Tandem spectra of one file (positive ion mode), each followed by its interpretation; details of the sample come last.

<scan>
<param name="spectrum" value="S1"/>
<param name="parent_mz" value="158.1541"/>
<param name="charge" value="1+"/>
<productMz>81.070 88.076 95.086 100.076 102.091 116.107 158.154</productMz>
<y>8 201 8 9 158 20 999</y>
<ann>"C6H9+ loss of C3H11NO" "C4H10NO+ loss of C5H10" "C7H11+ loss of C2H9NO" "C5H10NO+ loss of C4H10" "C5H12NO+ loss of C4H8" "C6H14NO+ loss of C3H6" "C9H20NO+ precursor"</ann>
</scan>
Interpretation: Likely formula C9H19NO ([M+H]+, ion C9H20NO+). (p = 1.00). It comes off at 483 s.
Ranked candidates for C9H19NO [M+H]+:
  Nonanamide, CCCCCCCCC(N)=O 0.30
  none of these 0.70

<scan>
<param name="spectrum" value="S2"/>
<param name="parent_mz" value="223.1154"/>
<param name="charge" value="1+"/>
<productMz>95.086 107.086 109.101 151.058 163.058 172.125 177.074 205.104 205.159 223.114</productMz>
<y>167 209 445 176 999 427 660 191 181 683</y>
<ann>"C7H11+" "C8H11+" "C8H13+" "C9H11S+ loss of C4H8O" "C10H11S+ loss of C3H8O" "C13H16+•" "C11H13S+ loss of C2H6O" "C13H17S+ loss of H2O" "" "C13H19OS+ precursor"</ann>
</scan>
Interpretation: Composition C13H19OS+; not identified further. (p = 0.97). It comes off at 474 s.

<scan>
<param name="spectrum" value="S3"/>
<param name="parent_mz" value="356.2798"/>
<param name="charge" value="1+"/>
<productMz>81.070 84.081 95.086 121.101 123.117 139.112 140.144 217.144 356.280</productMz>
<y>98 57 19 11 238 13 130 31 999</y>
<ann>"C6H9+" "C5H10N+" "C7H11+" "" "C9H15+" "C9H15O+" "C9H18N+" "C11H21O4+" "C20H38NO4+ precursor"</ann>
</scan>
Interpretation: Composition C20H38NO4+; not identified further. (p = 1.00). It comes off at 469 s.

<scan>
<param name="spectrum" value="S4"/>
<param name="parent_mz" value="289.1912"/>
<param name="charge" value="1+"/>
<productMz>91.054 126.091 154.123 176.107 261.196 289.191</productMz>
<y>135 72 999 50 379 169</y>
<ann>"C7H7+" "C7H12NO+" "C9H16NO+" "C11H14NO+" "C16H25N2O+ loss of CO" "C17H25N2O2+ precursor"</ann>
</scan>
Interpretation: Likely formula C17H24N2O2 ([M+H]+, ion C17H25N2O2+). (p = 0.85). It comes off at 415 s.

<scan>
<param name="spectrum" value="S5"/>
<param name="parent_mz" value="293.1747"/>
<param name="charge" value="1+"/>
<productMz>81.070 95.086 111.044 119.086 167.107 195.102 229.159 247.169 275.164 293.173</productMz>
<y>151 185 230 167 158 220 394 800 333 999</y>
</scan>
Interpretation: No confident match or formula. It comes off at 414 s.

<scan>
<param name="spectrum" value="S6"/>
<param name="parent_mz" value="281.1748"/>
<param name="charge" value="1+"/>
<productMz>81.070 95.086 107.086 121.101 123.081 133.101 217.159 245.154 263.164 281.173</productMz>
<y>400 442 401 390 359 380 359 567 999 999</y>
<ann>"C6H9+" "C7H11+" "C8H11+" "" "" "" "" "C16H21O2+ loss of 2 H2O" "C16H23O3+ loss of H2O" "C16H25O4+ precursor"</ann>
</scan>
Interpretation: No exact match. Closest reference: 5-hydroxyculmorin, CC1(C)C(O)CCC2(C)C3C(O)CC2(C)C(O)C31 ([M+H-H2O]+ 237.1849), shifted by +43.9898 (+CO2). That gives C16H25O4+. The link is tentative. It comes off at 437 s.

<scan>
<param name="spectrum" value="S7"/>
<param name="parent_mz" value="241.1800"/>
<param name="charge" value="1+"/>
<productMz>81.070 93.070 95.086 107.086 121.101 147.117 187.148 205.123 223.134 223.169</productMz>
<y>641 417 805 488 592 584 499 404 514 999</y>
<ann>"C6H9+" "C7H9+" "C7H11+" "C8H11+" "" "C11H15+ loss of C3H10O3" "C14H19+ loss of 3 H2O" "" "" "C14H23O2+ loss of H2O"</ann>
</scan>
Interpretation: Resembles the [M+H-H2O]+ spectrum of FA 18:2;O3 (m/z 311.2217); the precursor differs by -C4H6O. That gives C14H25O3+. The formula is firmer than the structure. It comes off at 421 s.

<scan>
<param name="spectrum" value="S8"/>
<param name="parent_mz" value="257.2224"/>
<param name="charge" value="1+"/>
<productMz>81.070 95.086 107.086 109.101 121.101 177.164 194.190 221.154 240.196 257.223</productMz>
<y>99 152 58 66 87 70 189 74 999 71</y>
<ann>"C6H9+" "C7H11+" "C8H11+" "C8H13+" "" "C13H21+ loss of CH8N2O2" "C13H24N+ loss of CH5NO2" "" "C14H26NO2+ loss of NH3" "C14H29N2O2+ precursor"</ann>
</scan>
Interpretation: Ion formula probably C14H29N2O2+. (p = 0.81). It comes off at 417 s.

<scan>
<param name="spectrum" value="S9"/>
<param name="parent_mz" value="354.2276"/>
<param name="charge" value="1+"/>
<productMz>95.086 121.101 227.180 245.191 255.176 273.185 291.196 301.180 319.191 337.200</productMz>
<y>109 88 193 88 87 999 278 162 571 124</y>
<ann>"C7H11+" "" "C17H23+" "C17H25O+" "" "C18H25O2+ loss of CH7NO3" "C18H27O3+ loss of CH5NO2" "C19H25O3+ loss of 2 H2O + NH3" "C19H27O4+ loss of H2O + NH3" "C19H29O5+ loss of NH3"</ann>
</scan>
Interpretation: Likely formula C19H28O5 ([M+NH4]+, ion C19H32NO5+). (p = 0.97). It comes off at 468 s.

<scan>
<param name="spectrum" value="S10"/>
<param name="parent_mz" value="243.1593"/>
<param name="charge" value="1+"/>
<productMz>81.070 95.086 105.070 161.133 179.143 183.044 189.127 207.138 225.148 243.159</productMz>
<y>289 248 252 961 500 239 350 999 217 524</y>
<ann>"C6H9+" "C7H11+" "C8H9+" "C12H17+ loss of CH6O4" "C12H19O+ loss of CH2O2 + H2O" "" "C13H17O+ loss of 3 H2O" "C13H19O2+ loss of 2 H2O" "C13H21O3+ loss of H2O" "C13H23O4+ precursor"</ann>
</scan>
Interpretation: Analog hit: Dodecanedioic acid | O=C(O)CCCCCCCCCCC(=O)O | [M+H]+ | delta +12.0000 | +C. That gives C13H22O4 ([M+H]+). The formula is firmer than the structure. It comes off at 437 s.

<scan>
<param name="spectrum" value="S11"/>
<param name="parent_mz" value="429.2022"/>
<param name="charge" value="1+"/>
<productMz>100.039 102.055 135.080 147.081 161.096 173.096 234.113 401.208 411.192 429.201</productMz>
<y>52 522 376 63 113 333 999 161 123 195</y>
<ann>"C4H6NO2+" "C4H8NO2+" "" "C10H11O+" "C11H13O+" "C12H13O+" "C13H16NO3+" "C22H29N2O5+ loss of CO" "C23H27N2O5+ loss of H2O" "C23H29N2O6+ precursor"</ann>
</scan>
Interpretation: Likely formula C23H28N2O6 ([M+H]+, ion C23H29N2O6+). (p = 0.83). It comes off at 439 s.
Ranked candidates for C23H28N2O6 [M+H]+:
  CC(C)(c1ccc(OCC(O)CNC=O)cc1)c1ccc(OCC2CNC(=O)O2)cc1 (in silico) 0.15
  none of these 0.85

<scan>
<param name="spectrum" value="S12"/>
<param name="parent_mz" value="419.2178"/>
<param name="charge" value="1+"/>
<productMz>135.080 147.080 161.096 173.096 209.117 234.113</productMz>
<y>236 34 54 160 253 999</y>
<ann>"" "" "C11H13O+" "C12H13O+" "C12H17O3+" "C13H16NO3+"</ann>
</scan>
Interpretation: Likely formula C22H27NO6 ([M+NH4]+, ion C22H31N2O6+). (p = 0.99). It comes off at 445 s.
Ranked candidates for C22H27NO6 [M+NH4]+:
  CC(C)(c1ccc(OCC(O)CO)cc1)c1ccc(OCC2CNC(=O)O2)cc1 (in silico) 0.19
  none of these 0.81

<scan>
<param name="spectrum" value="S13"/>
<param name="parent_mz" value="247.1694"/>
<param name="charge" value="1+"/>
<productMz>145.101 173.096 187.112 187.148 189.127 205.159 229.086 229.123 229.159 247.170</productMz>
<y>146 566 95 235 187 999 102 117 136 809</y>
<ann>"C11H13+" "C12H13O+ loss of C4H10O" "C13H15O+ loss of C3H8O" "C14H19+ loss of C2H4O2" "C13H17O+ loss of C3H6O" "C14H21O+ loss of C2H2O" "" "" "C16H21O+ loss of H2O" "C16H23O2+ precursor"</ann>
</scan>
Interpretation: Composition C16H23O2+; not identified further. (p = 1.00). It comes off at 438 s.

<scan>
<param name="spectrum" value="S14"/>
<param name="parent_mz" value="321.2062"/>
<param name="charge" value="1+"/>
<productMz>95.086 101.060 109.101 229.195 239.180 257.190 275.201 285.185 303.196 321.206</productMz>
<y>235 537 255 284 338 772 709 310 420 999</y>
<ann>"C7H11+" "" "C8H13+" "C17H25+ loss of C2H4O4" "C18H23+ loss of CH6O4" "C18H25O+ loss of CH2O2 + H2O" "C18H27O2+ loss of CH2O2" "C19H25O2+ loss of 2 H2O" "C19H27O3+ loss of H2O" "C19H29O4+ precursor"</ann>
</scan>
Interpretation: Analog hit: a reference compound | C=CC1(C)CC(O)C2(CCC3C(C)(C(=O)O)CCCC3(C)C2=O)C1 | [M+H]+ | delta -14.0157 | -CH2. So [M+H]+ of C19H28O4. Treat the relationship as a lead only. It comes off at 478 s.

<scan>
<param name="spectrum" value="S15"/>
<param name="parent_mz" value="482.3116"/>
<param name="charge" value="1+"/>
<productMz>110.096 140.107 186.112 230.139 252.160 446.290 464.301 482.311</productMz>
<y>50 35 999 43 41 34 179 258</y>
<ann>"C7H12N+" "" "C9H16NO3+" "C11H20NO4+" "C14H22NO3+" "" "C26H42NO6+ loss of H2O" "C26H44NO7+ precursor"</ann>
</scan>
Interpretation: Composition C26H44NO7+; not identified further. (p = 0.99). It comes off at 427 s.

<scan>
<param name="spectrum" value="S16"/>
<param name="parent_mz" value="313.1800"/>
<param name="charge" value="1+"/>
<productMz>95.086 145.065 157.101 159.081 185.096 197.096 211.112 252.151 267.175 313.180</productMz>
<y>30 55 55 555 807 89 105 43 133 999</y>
<ann>"" "C10H9O+" "C12H13+" "C11H11O+" "C13H13O+" "C14H13O+" "C15H15O+" "" "C19H23O+ loss of CH2O2" "C20H25O3+ precursor"</ann>
</scan>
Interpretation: Composition C20H25O3+; not identified further. Likely class: Prenol lipids. (p = 1.00). It comes off at 483 s.

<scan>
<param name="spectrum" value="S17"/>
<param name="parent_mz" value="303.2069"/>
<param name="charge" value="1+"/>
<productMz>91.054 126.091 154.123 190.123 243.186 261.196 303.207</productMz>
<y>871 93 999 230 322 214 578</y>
<ann>"C7H7+" "C7H12NO+" "C9H16NO+" "C12H16NO+" "C16H23N2+ loss of C2H4O2" "C16H25N2O+ loss of C2H2O" "C18H27N2O2+ precursor"</ann>
</scan>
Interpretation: Likely formula C18H26N2O2 ([M+H]+, ion C18H27N2O2+). (p = 0.97). It comes off at 420 s.
Ranked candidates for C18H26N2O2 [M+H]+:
  CC(=O)N(CCCN1CCCCCC1=O)Cc1ccccc1 (in silico) 0.15
  none of these 0.85

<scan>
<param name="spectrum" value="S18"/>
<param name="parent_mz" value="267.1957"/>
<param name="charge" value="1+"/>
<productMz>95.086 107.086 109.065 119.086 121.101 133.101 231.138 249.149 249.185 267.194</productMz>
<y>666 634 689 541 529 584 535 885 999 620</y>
<ann>"C7H11+" "C8H11+" "C7H9O+" "C9H11+" "" "" "" "" "C16H25O2+ loss of H2O" "C16H27O3+ precursor"</ann>
</scan>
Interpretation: Composition C16H27O3+; not identified further. (p = 1.00). It comes off at 473 s.

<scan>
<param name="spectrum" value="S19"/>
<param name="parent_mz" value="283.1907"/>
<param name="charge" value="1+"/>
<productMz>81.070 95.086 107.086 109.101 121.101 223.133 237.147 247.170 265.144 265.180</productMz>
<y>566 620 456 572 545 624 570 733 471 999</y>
<ann>"C6H9+" "C7H11+" "C8H11+" "C8H13+" "" "C13H19O3+ loss of C3H8O" "" "C16H23O2+ loss of 2 H2O" "" "C16H25O3+ loss of H2O"</ann>
</scan>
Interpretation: Composition C16H27O4+; not identified further. Another ion of the same compound would help confirm this. (p = 0.98). It comes off at 452 s.

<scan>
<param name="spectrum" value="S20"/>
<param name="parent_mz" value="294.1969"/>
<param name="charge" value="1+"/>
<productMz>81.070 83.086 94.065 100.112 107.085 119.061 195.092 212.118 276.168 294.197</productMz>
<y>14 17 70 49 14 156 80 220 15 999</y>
<ann>"C6H9+" "C6H11+" "C6H8N+" "C6H14N+" "C8H11+" "C7H7N2+" "C13H11N2+ loss of C6H13N" "C13H14N3+ loss of C6H10" "" "C19H24N3+ precursor"</ann>
</scan>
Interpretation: Likely formula C19H23N3 ([M+H]+, ion C19H24N3+). (p = 0.94). It comes off at 471 s.
Ranked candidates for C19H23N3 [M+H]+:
  2-cyclohexyl-1,3-diphenylguanidine, c1ccc(NC(=NC2CCCCC2)Nc2ccccc2)cc1 0.30
  none of these 0.70

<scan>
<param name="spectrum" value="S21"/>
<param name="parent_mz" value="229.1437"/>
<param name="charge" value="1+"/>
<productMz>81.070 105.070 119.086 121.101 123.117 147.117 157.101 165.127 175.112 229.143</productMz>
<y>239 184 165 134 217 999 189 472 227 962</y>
<ann>"C6H9+" "C8H9+" "C9H11+" "" "C9H15+" "C11H15+ loss of CH6O4" "C12H13+ loss of H8O4" "C11H17O+ loss of CH2O2 + H2O" "C12H15O+ loss of 3 H2O" "C12H21O4+ precursor"</ann>
</scan>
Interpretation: Tentative: FA 12:2;O2 (C12H20O4, [M+H]+). It comes off at 415 s.

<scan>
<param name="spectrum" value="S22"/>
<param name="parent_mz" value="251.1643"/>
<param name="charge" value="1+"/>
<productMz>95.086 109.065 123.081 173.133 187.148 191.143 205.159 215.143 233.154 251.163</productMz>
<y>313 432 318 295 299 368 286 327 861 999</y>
<ann>"C7H11+" "C7H9O+" "" "C13H17+ loss of C2H6O3" "C14H19+ loss of CH2O2 + H2O" "C13H19O+ loss of C2H4O2" "C14H21O+ loss of CH2O2" "C15H19O+ loss of 2 H2O" "C15H21O2+ loss of H2O" "C15H23O3+ precursor"</ann>
</scan>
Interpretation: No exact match. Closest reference: artemisinin, CC1CCC2C(C)C(=O)OC3OC4(C)CCC1C32OO4 ([M+H-H2O]+ 265.1434), shifted by -13.9793 (+H2 -O). That gives C15H23O3+. The formula is firmer than the structure. It comes off at 435 s.

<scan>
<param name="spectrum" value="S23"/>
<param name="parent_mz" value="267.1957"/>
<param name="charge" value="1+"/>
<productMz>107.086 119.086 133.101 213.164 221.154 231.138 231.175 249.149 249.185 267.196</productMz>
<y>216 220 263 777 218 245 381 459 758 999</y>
<ann>"C8H11+" "C9H11+" "" "C16H21+ loss of 3 H2O" "C14H21O2+ loss of C2H6O" "" "C16H23O+ loss of 2 H2O" "" "C16H25O2+ loss of H2O" "C16H27O3+ precursor"</ann>
</scan>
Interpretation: Likely formula C16H26O3 ([M+H]+, ion C16H27O3+). (p = 0.92). It comes off at 440 s.

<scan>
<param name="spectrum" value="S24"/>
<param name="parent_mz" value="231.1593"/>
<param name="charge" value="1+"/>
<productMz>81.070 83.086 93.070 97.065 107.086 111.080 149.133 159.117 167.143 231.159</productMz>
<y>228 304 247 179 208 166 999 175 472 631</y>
<ann>"C6H9+" "C6H11+" "C7H9+" "C6H9O+" "C8H11+" "C7H11O+" "C11H17+ loss of CH6O4" "C12H15+ loss of H8O4" "C11H19O+ loss of CH2O2 + H2O" "C12H23O4+ precursor"</ann>
</scan>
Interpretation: Level 2: Dodecanedioic acid | C12H22O4 | [M+H]+ | O=C(O)CCCCCCCCCCC(=O)O Branching and double-bond position are not determined by this spectrum. It comes off at 472 s.

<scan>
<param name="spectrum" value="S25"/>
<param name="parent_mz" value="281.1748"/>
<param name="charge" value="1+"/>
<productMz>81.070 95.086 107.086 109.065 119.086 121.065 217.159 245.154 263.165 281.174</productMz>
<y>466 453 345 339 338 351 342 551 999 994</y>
<ann>"C6H9+" "C7H11+" "C8H11+" "C7H9O+" "C9H11+" "C8H9O+" "C15H21O+ loss of CH2O2 + H2O" "C16H21O2+ loss of 2 H2O" "C16H23O3+ loss of H2O" "C16H25O4+ precursor"</ann>
</scan>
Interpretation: Composition C16H25O4+; not identified further. (p = 0.99). It comes off at 461 s.

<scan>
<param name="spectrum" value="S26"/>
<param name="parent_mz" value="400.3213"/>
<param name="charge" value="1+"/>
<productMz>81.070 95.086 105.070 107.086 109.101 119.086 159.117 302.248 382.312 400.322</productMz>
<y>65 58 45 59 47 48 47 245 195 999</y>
<ann>"C6H9+" "C7H11+" "C8H9+" "C8H11+" "C8H13+" "C9H11+" "C12H15+" "C20H32NO+ loss of C6H10O" "C26H40NO+ loss of H2O" "C26H42NO2+ precursor"</ann>
</scan>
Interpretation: Composition C26H42NO2+; not identified further. (p = 1.00). It comes off at 462 s.

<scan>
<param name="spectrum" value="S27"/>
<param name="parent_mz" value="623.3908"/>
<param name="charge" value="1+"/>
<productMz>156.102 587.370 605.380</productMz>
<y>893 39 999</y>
<ann>"C8H14NO2+" "" "C33H53N2O8+ loss of H2O"</ann>
</scan>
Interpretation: Formula only (level 4): C33H54N2O9, [M+H]+. It comes off at 432 s.

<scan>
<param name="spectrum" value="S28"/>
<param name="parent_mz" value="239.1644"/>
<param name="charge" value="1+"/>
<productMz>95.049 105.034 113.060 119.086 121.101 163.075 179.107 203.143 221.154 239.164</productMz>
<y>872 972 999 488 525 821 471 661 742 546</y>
<ann>"C6H7O+" "" "C6H9O2+" "C9H11+" "" "" "C11H15O2+ loss of C3H8O" "C14H19O+ loss of 2 H2O" "C14H21O2+ loss of H2O" "C14H23O3+ precursor"</ann>
</scan>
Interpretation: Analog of 7-methylidene-10-oxo-4-propan-2-ylundec-5-enoic acid (C=C(C=CC(CCC(=O)O)C(C)C)CCC(C)=O); mass difference -14.0157, -CH2. Ion C14H23O3+, neutral C14H22O3. The scaffold is a hypothesis. It comes off at 442 s.

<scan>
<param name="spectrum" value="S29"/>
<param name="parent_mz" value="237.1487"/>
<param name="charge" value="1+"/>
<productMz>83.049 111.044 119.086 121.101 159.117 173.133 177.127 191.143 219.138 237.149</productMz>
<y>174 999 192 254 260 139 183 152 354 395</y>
<ann>"" "C6H7O2+" "C9H11+" "" "C12H15+ loss of C2H6O3" "C13H17+ loss of CH2O2 + H2O" "C12H17O+ loss of C2H4O2" "" "C14H19O2+ loss of H2O" "C14H21O3+ precursor"</ann>
</scan>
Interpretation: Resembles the [M+H]+ spectrum of 7-methylidene-10-oxo-4-propan-2-ylundec-5-enoic acid (C=C(C=CC(CCC(=O)O)C(C)C)CCC(C)=O, m/z 253.1798); the precursor differs by -CH4. That gives C14H20O3 ([M+H]+). The formula is firmer than the structure. It comes off at 417 s.

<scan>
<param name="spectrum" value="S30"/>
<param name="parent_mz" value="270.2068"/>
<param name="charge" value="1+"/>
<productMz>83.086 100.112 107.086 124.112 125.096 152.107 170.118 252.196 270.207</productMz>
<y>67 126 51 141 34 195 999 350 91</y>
<ann>"C6H11+" "C6H14N+" "C8H11+" "C8H14N+" "" "C9H14NO+" "C9H16NO2+" "C15H26NO2+ loss of H2O" "C15H28NO3+ precursor"</ann>
</scan>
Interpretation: Likely formula C15H27NO3 ([M+H]+, ion C15H28NO3+). (p = 0.98). It comes off at 451 s.

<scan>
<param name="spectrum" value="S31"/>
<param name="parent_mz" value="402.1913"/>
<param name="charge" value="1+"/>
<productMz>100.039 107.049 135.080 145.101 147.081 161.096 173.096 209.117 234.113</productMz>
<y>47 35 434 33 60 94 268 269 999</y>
<ann>"C4H6NO2+" "" "" "" "C10H11O+" "C11H13O+" "C12H13O+" "C12H17O3+" "C13H16NO3+"</ann>
</scan>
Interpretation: Composition C22H28NO6+; not identified further. (p = 0.98). It comes off at 444 s.

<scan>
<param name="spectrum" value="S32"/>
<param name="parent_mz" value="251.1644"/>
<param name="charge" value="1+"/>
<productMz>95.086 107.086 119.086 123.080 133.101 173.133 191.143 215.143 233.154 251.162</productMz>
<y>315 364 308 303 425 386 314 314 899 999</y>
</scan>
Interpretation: Unassigned. It comes off at 423 s.

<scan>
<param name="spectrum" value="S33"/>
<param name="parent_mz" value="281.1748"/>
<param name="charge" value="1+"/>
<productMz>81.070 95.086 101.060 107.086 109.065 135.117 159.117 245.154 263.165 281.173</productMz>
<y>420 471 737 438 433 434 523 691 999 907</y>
<ann>"C6H9+" "C7H11+" "C5H9O2+" "C8H11+" "C7H9O+" "C10H15+" "C12H15+" "C16H21O2+ loss of 2 H2O" "C16H23O3+ loss of H2O" "C16H25O4+ precursor"</ann>
</scan>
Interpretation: Composition C16H25O4+; not identified further. (p = 0.99). It comes off at 412 s.

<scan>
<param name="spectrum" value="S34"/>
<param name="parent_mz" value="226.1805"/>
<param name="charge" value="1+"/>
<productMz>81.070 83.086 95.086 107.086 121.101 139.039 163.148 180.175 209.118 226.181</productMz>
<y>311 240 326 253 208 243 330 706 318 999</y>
<ann>"C6H9+" "C6H11+" "C7H11+" "C8H11+" "" "" "C12H19+ loss of CH5NO2" "C12H22N+ loss of CH2O2" "" "C13H24NO2+ precursor"</ann>
</scan>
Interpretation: Composition C13H24NO2+; not identified further. (p = 0.99). It comes off at 449 s.

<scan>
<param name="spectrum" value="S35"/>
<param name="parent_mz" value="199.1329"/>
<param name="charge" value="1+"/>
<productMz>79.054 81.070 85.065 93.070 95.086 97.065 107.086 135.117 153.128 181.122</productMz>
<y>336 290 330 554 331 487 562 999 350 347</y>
<ann>"C6H7+" "C6H9+" "C5H9O+" "C7H9+" "C7H11+" "C6H9O+" "C8H11+ loss of C3H8O3" "C10H15+ loss of CH2O2 + H2O" "C10H17O+ loss of CH2O2" "C11H17O2+ loss of H2O"</ann>
</scan>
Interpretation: Level 3: related to the [M+H-H2O]+ ion of 10-Hydroxydecanoic acid, O=C(O)CCCCCCCCCO, with +CO (+27.9949 Da). That gives C11H19O3+. The formula is firmer than the structure. It comes off at 424 s.

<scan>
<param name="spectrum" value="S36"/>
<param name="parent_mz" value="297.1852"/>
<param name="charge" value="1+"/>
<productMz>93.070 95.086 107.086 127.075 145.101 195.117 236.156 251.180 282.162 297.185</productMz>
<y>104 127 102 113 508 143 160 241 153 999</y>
<ann>"C7H9+" "C7H11+" "C8H11+" "C7H11O2+" "C11H13+" "C15H15+" "C18H20+•" "C19H23+ loss of CH2O2" "C19H22O2+•" "C20H25O2+ precursor"</ann>
</scan>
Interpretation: Composition C20H25O2+; not identified further. (p = 1.00). It comes off at 476 s.

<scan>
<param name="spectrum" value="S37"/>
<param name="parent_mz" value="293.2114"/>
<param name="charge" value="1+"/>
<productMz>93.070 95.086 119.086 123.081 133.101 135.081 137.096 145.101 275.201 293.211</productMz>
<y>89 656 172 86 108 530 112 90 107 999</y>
<ann>"C7H9+" "C7H11+" "C9H11+" "" "" "" "C9H13O+" "C11H13+" "C18H27O2+ loss of H2O" "C18H29O3+ precursor"</ann>
</scan>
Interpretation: Composition C18H29O3+; not identified further. (p = 1.00). It comes off at 479 s.

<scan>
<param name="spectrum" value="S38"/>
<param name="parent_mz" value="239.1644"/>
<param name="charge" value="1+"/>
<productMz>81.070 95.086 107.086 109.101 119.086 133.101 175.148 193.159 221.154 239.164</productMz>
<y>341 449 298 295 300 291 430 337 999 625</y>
<ann>"C6H9+" "C7H11+" "C8H11+" "C8H13+" "C9H11+" "" "C13H19+ loss of CH2O2 + H2O" "C13H21O+ loss of CH2O2" "C14H21O2+ loss of H2O" "C14H23O3+ precursor"</ann>
</scan>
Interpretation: Composition C14H23O3+; not identified further. (p = 0.99). It comes off at 473 s.

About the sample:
Source given for the study: environmental samples
Instrument: Q Exactive
Preparation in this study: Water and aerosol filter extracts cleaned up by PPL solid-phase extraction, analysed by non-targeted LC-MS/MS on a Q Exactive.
Material: aerosol filter extract
Title: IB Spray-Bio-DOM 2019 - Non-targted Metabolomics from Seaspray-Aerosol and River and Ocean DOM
